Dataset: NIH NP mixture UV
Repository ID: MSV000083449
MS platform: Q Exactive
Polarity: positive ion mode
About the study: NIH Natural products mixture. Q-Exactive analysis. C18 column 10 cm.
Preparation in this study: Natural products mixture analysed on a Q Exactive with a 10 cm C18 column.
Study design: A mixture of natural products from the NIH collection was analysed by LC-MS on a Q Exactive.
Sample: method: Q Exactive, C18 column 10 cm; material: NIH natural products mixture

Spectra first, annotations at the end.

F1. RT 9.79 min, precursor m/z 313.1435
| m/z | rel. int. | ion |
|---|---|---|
| 121.065 | 162 | C8H9O+ |
| 138.850 | 35 |  |
| 139.075 | 50 | C8H11O2+ |
| 149.060 | 999 | C9H9O2+ |
| 151.075 | 814 | C9H11O2+ |
| 177.091 | 72 | C11H13O2+ |
| 192.909 | 42 |  |
| 210.921 | 41 |  |
| 248.901 | 63 |  |
| 266.914 | 35 |  |
F2. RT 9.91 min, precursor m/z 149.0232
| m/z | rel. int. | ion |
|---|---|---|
| 89.940 | 40 |  |
| 93.070 | 24 |  |
| 105.034 | 52 | C7H5O+ (loss of CO2) |
| 107.951 | 36 |  |
| 111.044 | 45 |  |
| 121.028 | 291 | C7H5O2+ (loss of CO) |
| 125.961 | 95 |  |
| 130.966 | 51 |  |
| 140.951 | 35 |  |
| 149.023 | 999 | C8H5O3+ precursor |
F3. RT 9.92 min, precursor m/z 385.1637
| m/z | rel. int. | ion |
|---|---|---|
| 86.109 | 34 |  |
| 139.040 | 51 | C7H7O3+ |
| 153.018 | 999 | C7H5O4+ |
| 186.104 | 65 |  |
| 191.072 | 44 |  |
| 202.098 | 116 | C13H14O2+• |
| 209.081 | 93 | C11H13O4+ |
| 217.122 | 476 | C14H17O2+ |
| 233.154 | 55 | C15H21O2+ |
F4. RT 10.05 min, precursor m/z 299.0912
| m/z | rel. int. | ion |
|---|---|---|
| 133.028 | 232 | C8H5O2+ |
| 135.044 | 71 | C8H7O2+ |
| 163.039 | 999 | C9H7O3+ |
| 181.049 | 563 | C9H9O4+ |
| 198.068 | 71 |  |
| 223.074 | 69 |  |
| 241.086 | 69 | C15H13O3+ (loss of C2H2O2) |
| 269.081 | 870 | C16H13O4+ (loss of CH2O) |
| 271.097 | 90 | C16H15O4+ (loss of CO) |
| 299.091 | 378 | C17H15O5+ precursor |
F5. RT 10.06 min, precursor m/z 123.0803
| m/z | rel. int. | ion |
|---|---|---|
| 70.013 | 284 |  |
| 79.018 | 999 | C5H3O+ (loss of C3H8) |
| 88.023 | 319 |  |
| 100.024 | 35 |  |
| 118.035 | 12 |  |
| 123.080 | 64 | C8H11O+ precursor |
F6. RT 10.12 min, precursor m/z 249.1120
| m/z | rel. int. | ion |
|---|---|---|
| 137.059 | 51 | C8H9O2+ |
| 165.091 | 66 | C10H13O2+ (loss of C4H4O2) |
| 179.070 | 187 | C10H11O3+ (loss of C4H6O) |
| 179.106 | 44 | C11H15O2+ (loss of C3H2O2) |
| 207.065 | 174 | C11H11O4+ (loss of C3H6) |
| 207.101 | 92 | C12H15O3+ (loss of C2H2O) |
| 221.117 | 80 | C13H17O3+ (loss of CO) |
| 226.954 | 52 |  |
| 231.101 | 139 | C14H15O3+ (loss of H2O) |
| 249.112 | 999 | C14H17O4+ precursor |
F7. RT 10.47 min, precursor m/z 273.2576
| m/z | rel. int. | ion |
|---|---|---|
| 81.070 | 188 | C6H9+ |
| 93.070 | 117 | C7H9+ |
| 95.085 | 189 | C7H11+ |
| 107.085 | 225 | C8H11+ |
| 109.101 | 206 | C8H13+ |
| 121.101 | 163 | C9H13+ |
| 149.133 | 335 | C11H17+ |
| 163.148 | 999 | C12H19+ |
| 191.179 | 156 | C14H23+ (loss of C6H10) |
| 273.257 | 396 | C20H33+ precursor |
F8. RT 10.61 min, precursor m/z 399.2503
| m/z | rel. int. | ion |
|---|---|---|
| 83.086 | 270 | C6H11+ |
| 98.984 | 263 | H4O4P+ |
| 101.096 | 386 | C6H13O+ |
| 125.000 | 82 | C2H6O4P+ |
| 143.010 | 176 | C2H8O5P+ |
| 199.073 | 999 | C6H16O5P+ |
| 243.099 | 31 | C8H20O6P+ |
| 258.960 | 25 |  |
| 299.162 | 370 | C12H28O6P+ |
| 399.251 | 75 | C18H40O7P+ precursor |
F9. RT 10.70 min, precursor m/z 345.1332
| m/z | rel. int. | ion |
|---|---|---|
| 103.054 | 220 | C8H7+ |
| 127.039 | 245 |  |
| 131.049 | 999 | C9H7O+ |
| 151.039 | 71 | C8H7O3+ |
| 153.055 | 68 | C8H9O3+ |
| 167.035 | 76 | C8H7O4+ |
| 183.029 | 112 | C8H7O5+ |
| 183.065 | 115 |  |
| 197.044 | 104 | C9H9O5+ |
| 281.081 | 60 |  |
F10. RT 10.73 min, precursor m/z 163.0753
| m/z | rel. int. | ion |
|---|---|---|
| 80.931 | 34 |  |
| 84.960 | 61 |  |
| 95.049 | 33 |  |
| 105.034 | 999 | C7H5O+ (loss of C3H6O) |
| 113.964 | 49 |  |
| 116.966 | 44 |  |
| 121.958 | 105 |  |
| 139.982 | 65 |  |
| 140.030 | 99 |  |
| 163.075 | 185 | C10H11O2+ precursor |
F11. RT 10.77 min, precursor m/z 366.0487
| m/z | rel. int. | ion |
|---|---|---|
| 93.057 | 85 |  |
| 167.085 | 491 | C13H11+ |
| 171.976 | 37 |  |
| 180.081 | 244 | C13H10N+ |
| 181.960 | 63 | C7H5BrN+ |
| 209.083 | 999 | C14H11NO+• |
| 209.955 | 120 | C8H5BrNO+ |
| 260.007 | 260 | C13H11BrN+ |
| 288.002 | 52 |  |
| 366.048 | 503 | C20H17BrNO+ precursor |
F12. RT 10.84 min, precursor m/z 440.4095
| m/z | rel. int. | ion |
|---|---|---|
| 71.086 | 32 | C5H11+ |
| 81.070 | 68 | C6H9+ |
| 84.081 | 69 | C5H10N+ |
| 85.065 | 108 | C5H9O+ |
| 102.091 | 261 | C5H12NO+ |
| 123.117 | 27 | C9H15+ |
| 283.263 | 563 | C18H35O2+ |
| 300.289 | 84 | C18H38NO2+ |
| 340.321 | 620 | C21H42NO2+ |
| 440.410 | 999 | C27H54NO3+ precursor |
F13. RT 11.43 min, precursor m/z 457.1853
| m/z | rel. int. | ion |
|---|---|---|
| 369.097 | 159 | C20H17O7+ (loss of C5H12O) |
| 371.184 | 163 | C22H27O5+ (loss of C3H2O3) |
| 379.153 | 134 | C23H23O5+ (loss of C2H6O3) |
| 395.185 | 84 | C24H27O5+ (loss of CH2O3) |
| 397.165 | 854 | C23H25O6+ (loss of C2H4O2) |
| 413.195 | 165 | C24H29O6+ (loss of CO2) |
| 415.175 | 163 |  |
| 421.164 | 999 | C25H25O6+ (loss of 2 H2O) |
| 439.174 | 564 | C25H27O7+ (loss of H2O) |
| 457.186 | 608 | C25H29O8+ precursor |
F14. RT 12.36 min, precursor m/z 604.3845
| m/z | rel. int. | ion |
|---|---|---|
| 87.044 | 281 | C4H7O2+ |
| 121.065 | 182 | C8H9O+ |
| 163.075 | 125 | C10H11O2+ |
| 177.128 | 999 | C12H17O+ |
| 207.102 | 317 | C12H15O3+ |
| 219.140 | 55 |  |
| 263.165 | 468 | C16H23O3+ |
| 266.191 | 55 | C19H24N+ |
| 380.759 | 46 |  |
F15. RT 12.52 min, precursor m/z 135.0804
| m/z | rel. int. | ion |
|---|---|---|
| 71.029 | 61 |  |
| 91.001 | 319 |  |
| 91.054 | 56 | C7H7+ (loss of C2H4O) |
| 95.049 | 591 | C6H7O+ (loss of C3H4) |
| 100.006 | 240 |  |
| 105.045 | 74 |  |
| 107.049 | 999 | C7H7O+ (loss of C2H4) |
| 107.085 | 131 | C8H11+ (loss of CO) |
| 126.956 | 58 |  |
| 135.081 | 440 | C9H11O+ precursor |
F16. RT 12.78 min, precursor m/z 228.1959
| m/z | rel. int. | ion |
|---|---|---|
| 81.070 | 543 | C6H9+ |
| 83.086 | 367 | C6H11+ |
| 95.086 | 999 | C7H11+ |
| 97.101 | 173 | C7H13+ |
| 109.101 | 466 | C8H13+ |
| 133.101 | 204 | C10H13+ (loss of C3H13NO2) |
| 163.940 | 279 |  |
| 175.148 | 491 | C13H19+ (loss of 2 H2O + NH3) |
| 181.950 | 180 |  |
| 193.159 | 217 | C13H21O+ (loss of H2O + NH3) |
F17. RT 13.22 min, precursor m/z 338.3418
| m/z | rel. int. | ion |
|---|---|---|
| 71.086 | 340 | C5H11+ |
| 81.070 | 333 | C6H9+ |
| 83.086 | 621 | C6H11+ |
| 95.085 | 430 | C7H11+ |
| 97.101 | 544 | C7H13+ |
| 135.116 | 242 | C10H15+ |
| 149.133 | 247 | C11H17+ |
| 303.306 | 287 |  |
| 321.316 | 330 | C22H41O+ (loss of NH3) |
| 338.341 | 999 | C22H44NO+ precursor |
F18. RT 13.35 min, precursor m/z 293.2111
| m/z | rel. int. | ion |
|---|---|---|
| 81.070 | 66 |  |
| 103.054 | 54 | C8H7+ |
| 107.049 | 57 | C7H7O+ |
| 121.065 | 116 | C8H9O+ |
| 123.044 | 999 | C7H7O2+ |
| 135.044 | 71 | C8H7O2+ |
| 137.060 | 56 | C8H9O2+ |
| 139.039 | 430 | C7H7O3+ |
| 149.060 | 331 | C9H9O2+ |
| 293.211 | 662 | C18H29O3+ precursor |
F19. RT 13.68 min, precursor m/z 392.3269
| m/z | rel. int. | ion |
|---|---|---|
| 97.101 | 999 | C7H13+ |
| 114.128 | 728 | C7H16N+ |
| 139.123 | 22 |  |
| 157.134 | 17 |  |
| 235.217 | 21 |  |
| 253.227 | 502 | C15H29N2O+ |
| 392.327 | 946 | C23H42N3O2+ precursor |
F20. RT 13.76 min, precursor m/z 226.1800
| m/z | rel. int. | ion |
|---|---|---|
| 79.054 | 372 | C6H7+ |
| 81.070 | 992 | C6H9+ |
| 93.070 | 483 | C7H9+ |
| 95.085 | 999 | C7H11+ |
| 107.085 | 578 | C8H11+ |
| 121.101 | 363 | C9H13+ |
| 131.086 | 504 | C10H11+ (loss of C3H13NO2) |
| 163.148 | 348 | C12H19+ (loss of CH5NO2) |
| 173.132 | 684 | C13H17+ (loss of 2 H2O + NH3) |
| 226.180 | 573 | C13H24NO2+ precursor |
F21. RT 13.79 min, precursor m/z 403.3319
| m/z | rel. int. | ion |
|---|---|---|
| 72.045 | 99 | C3H6NO+ |
| 85.101 | 86 | C6H13+ |
| 95.086 | 153 | C7H11+ |
| 109.101 | 79 | C8H13+ |
| 130.065 | 579 | C9H8N+ |
| 136.075 | 175 | C8H10NO+ |
| 148.076 | 999 | C9H10NO+ |
| 239.239 | 263 |  |
| 268.264 | 137 | C17H34NO+ |
| 310.274 | 928 | C19H36NO2+ (loss of C6H7N) |
F22. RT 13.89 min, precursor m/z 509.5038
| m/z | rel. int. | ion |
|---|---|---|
| 226.217 | 118 | C14H28NO+ |
| 253.264 | 338 | C16H33N2+ |
| 254.248 | 999 | C16H32NO+ |
| 271.274 | 163 | C16H35N2O+ |
| 281.295 | 307 | C18H37N2+ |
| 282.250 | 71 |  |
| 282.279 | 979 | C18H36NO+ |
| 299.305 | 232 | C18H39N2O+ |
| 491.494 | 70 | C32H63N2O+ (loss of H2O) |
| 509.501 | 200 | C32H65N2O2+ precursor |
F23. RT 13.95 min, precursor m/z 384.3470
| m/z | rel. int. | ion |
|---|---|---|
| 81.070 | 188 | C6H9+ |
| 83.086 | 406 | C6H11+ |
| 95.085 | 215 | C7H11+ |
| 97.101 | 269 | C7H13+ |
| 109.101 | 179 | C8H13+ |
| 114.091 | 136 | C6H12NO+ |
| 135.117 | 147 | C10H15+ |
| 303.306 | 183 |  |
| 321.315 | 341 | C22H41O+ (loss of CH5NO2) |
| 338.341 | 999 | C22H44NO+ (loss of CH2O2) |
F24. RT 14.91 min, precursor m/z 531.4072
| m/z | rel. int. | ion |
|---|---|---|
| 71.086 | 166 | C5H11+ |
| 73.029 | 182 | C3H5O2+ |
| 77.006 | 91 | C2H5OS+ |
| 83.086 | 30 | C6H11+ |
| 85.101 | 118 | C6H13+ |
| 97.101 | 67 | C7H13+ |
| 105.000 | 999 | C3H5O2S+ |
| 111.117 | 48 | C8H15+ |
| 123.011 | 65 | C3H7O3S+ |
| 345.210 | 69 | C18H33O4S+ |

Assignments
F1 (313.1435): Composition C19H21O4+; not identified further. Confidence 0.99.
F2 (149.0232): Composition C8H5O3+; not identified further.
F3 (385.1637): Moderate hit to 2-[3,4-dimethoxy-2-(3-methylbut-2-enyl)phenyl]-5,7-dihydroxy-2,3-dihydrochromen-4-one, c1cc(OC)c(OC)c(CC=C(C)C)c1C1CC(=O)c2c(O)cc(O)cc2O1; C22H24O6 as [M+H]+. The formula is firmer than the structure.
F4 (299.0912): Composition C17H15O5+; not identified further.
F5 (123.0803): C8H11O+; most likely C8H10O as [M+H]+. No structure assigned.
Ranked candidates for C8H10O [M+H]+: 4-Methylbenzyl alcohol, Cc1ccc(CO)cc1, p=26%; something else, p=74%
F6 (249.1120): Composition C14H17O4+; not identified further.
F7 (273.2576): Composition C20H33+; not identified further. Confidence 1.00.
F8 (399.2503): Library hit: Tri(butoxyethyl)phosphate; C18H39O7P; [M+H]+; CCCCOCCOP(=O)(OCCOCCCC)OCCOCCCC.
F9 (345.1332): [M+H]+ of C19H20O6; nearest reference C(OC)Oc1cc(O)c(C(=O)C=Cc2ccccc2)c(OCOC)c1, or a close isomer.
F10 (163.0753): Composition C10H11O2+; not identified further. Confidence 0.94.
Ranked candidates: 3-hydroxypropyl benzoate, O=C(OCCCO)c1ccccc1 as [M+H-H2O]+, p=5%; Benzoylacetone, CC(=O)CC(=O)c1ccccc1 as [M+H]+, p=5%; Allyl benzoate, C=CCOC(=O)c1ccccc1 as [M+H]+, p=4%; something else, p=86%
F11 (366.0487): Tentative: N-(4-bromophenyl)-2,2-diphenylacetamide (C20H16BrNO, [M+H]+), O=C(Nc1ccc(Br)cc1)C(c1ccccc1)c1ccccc1, or a close isomer.
F12 (440.4095): C27H54NO3+; most likely C27H53NO3 as [M+H]+. No structure assigned.
Ranked candidates for C27H53NO3 [M+H]+: CCCCCCCCCCCCCCCC(=O)OCCN1C(C)(C)CC(O)CC1(C)C (in silico), p=20%; something else, p=80%
F13 (457.1853): C25H28O8, seen as [M+H]+. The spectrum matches Lobaric Acid, CCCCCc1c2c(cc(O)c1C(=O)O)OC(=O)c1c(cc(OC)cc1C(=O)CCCC)O2 (MSI level 2).
F14 (604.3845): [M+NH4]+ of C34H50O8: Cc1cc(CCC(=O)OCCOCCOCCOC(=O)CCc2cc(C)c(O)c(C(C)(C)C)c2)cc(C(C)(C)C)c1O, or an isomer much like it. Confidence 0.94.
Ranked candidates for C34H50O8 [M+NH4]+: Cc1cc(CCC(=O)OCCOCCOCCOC(=O)CCc2cc(C)c(O)c(C(C)(C)C)c2)cc(C(C)(C)C)c1O, p=42%; something else, p=58%
F15 (135.0804): Composition C9H11O+; not identified further.
F16 (228.1959): Composition C13H26NO2+; not identified further. Confidence 1.00.
F17 (338.3418): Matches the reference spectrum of FA 22:1 amide: C22H43NO, ion [M+H]+.
F18 (293.2111): Level 3: C18H28O3 | [M+H]+ | CCCCCCCCCCCC(=O)c1c(O)cccc1O or isomer Chain, branch and double-bond positions are not determined.
F19 (392.3269): Composition C23H42N3O2+; not identified further.
F20 (226.1800): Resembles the [M+H-H2O]+ spectrum of Brassylic acid (O=C(O)CCCCCCCCCCCC(=O)O, m/z 227.1642); the precursor differs by +HN -O. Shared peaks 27, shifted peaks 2. That gives C13H24NO2+. Reads as O replaced by NH (such as acid to amide). The formula is firmer than the structure.
F21 (403.3319): Best ion formula, uncertain: C25H43N2O2+.
F22 (509.5038): C32H65N2O2+; most likely C32H64N2O2 as [M+H]+. No structure assigned. Confidence 0.92.
Ranked candidates for C32H64N2O2 [M+H]+: N-[2-(tetradecanoylamino)ethyl]hexadecanamide, CCCCCCCCCCCCCCCC(=O)NCCNC(=O)CCCCCCCCCCCCC, p=50%; something else, p=50%
F23 (384.3470): C23H46NO3+; most likely C23H45NO3 as [M+H]+. No structure assigned.
Ranked candidates for C23H45NO3 [M+H]+: 23-amino-23-oxotricosanoic acid, NC(=O)CCCCCCCCCCCCCCCCCCCCCC(=O)O, p=14%; something else, p=86%
F24 (531.4072): C30H58O5S, [M+H]+: C(CCCC)C(O)CCCCCCOC(=O)CCSCCC(=O)OCCCCCCCCCCCC or an isomer (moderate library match). Chain isomers are possible.
